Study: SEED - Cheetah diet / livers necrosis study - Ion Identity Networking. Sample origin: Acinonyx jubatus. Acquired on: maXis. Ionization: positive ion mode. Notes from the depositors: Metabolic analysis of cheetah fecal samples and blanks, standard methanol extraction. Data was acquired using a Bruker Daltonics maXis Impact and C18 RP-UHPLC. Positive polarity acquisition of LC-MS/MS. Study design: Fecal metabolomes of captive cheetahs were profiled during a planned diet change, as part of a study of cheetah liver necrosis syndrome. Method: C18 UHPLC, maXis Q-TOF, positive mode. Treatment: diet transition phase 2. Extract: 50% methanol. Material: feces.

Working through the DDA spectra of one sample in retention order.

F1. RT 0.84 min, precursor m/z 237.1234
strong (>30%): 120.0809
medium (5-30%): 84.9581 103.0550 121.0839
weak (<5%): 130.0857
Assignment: Ion C12H17N2O3+, likely [M+H]+ of C12H16N2O3; structure open. Class: Carboxylic acids and derivatives.
Peak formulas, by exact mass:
103.0550 = C8H7+
120.0809 = C8H10N+
130.0857 = C6H12NO2+

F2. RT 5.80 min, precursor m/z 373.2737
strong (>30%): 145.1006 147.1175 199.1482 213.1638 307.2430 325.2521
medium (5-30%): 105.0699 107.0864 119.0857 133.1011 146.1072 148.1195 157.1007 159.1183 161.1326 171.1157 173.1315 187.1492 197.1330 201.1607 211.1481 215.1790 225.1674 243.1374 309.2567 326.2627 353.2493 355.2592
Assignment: Ion formula C24H37O3+; adduct and structure open.
Peak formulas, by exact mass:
105.0699 = C8H9+
107.0864 = C8H11+
119.0857 = C9H11+
133.1011 = C10H13+
145.1006 = C11H13+
147.1175 = C11H15+
157.1007 = C12H13+
161.1326 = C12H17+
187.1492 = C14H19+
197.1330 = C15H17+
199.1482 = C15H19+
211.1481 = C16H19+
213.1638 = C16H21+
215.1790 = C16H23+
243.1374 = C16H19O2+
307.2430 = C23H31+ (CH6O3 lost)
325.2521 = C23H33O+ (CH4O2 lost)

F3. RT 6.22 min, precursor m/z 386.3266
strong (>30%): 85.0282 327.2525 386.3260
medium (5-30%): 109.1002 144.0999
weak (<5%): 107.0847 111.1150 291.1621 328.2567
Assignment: Ion formula C22H44NO4+; adduct and structure open. Class: Fatty Acyls.
Peak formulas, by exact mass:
85.0282 = C4H5O2+
107.0847 = C8H11+
327.2525 = C19H35O4+ (C3H9N lost)
386.3260 = precursor

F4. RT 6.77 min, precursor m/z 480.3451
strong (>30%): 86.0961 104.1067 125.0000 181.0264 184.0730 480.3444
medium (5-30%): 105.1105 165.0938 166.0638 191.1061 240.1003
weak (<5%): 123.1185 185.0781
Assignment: Ion C24H51NO6P+, likely [M+H]+ of C24H50NO6P; structure open. Class: Glycerophospholipids.
Peak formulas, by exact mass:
86.0961 = C5H12N+
104.1067 = C5H14NO+
125.0000 = C2H6O4P+
166.0638 = C5H13NO3P+
181.0264 = C5H10O5P+
184.0730 = C5H15NO4P+
191.1061 = C12H15O2+
240.1003 = C8H19NO5P+
480.3444 = precursor
